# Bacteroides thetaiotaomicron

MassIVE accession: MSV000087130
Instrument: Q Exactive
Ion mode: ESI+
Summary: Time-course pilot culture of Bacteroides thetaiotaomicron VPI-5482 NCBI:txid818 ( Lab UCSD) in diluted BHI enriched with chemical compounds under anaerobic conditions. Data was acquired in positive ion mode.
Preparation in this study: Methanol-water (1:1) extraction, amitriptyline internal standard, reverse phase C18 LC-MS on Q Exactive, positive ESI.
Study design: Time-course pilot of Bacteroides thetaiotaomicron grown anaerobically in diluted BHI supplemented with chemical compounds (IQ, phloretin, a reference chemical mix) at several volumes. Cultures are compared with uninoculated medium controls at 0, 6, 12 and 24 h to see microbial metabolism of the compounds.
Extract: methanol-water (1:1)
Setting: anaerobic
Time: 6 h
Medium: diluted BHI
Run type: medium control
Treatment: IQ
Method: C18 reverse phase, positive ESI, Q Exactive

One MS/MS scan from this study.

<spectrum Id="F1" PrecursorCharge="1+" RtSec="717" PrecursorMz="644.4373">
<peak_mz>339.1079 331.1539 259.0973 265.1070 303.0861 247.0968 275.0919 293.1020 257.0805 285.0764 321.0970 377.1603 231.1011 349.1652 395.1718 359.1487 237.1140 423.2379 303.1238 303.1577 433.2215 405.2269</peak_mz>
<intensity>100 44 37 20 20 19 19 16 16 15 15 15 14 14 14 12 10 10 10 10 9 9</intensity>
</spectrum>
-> Unknown.
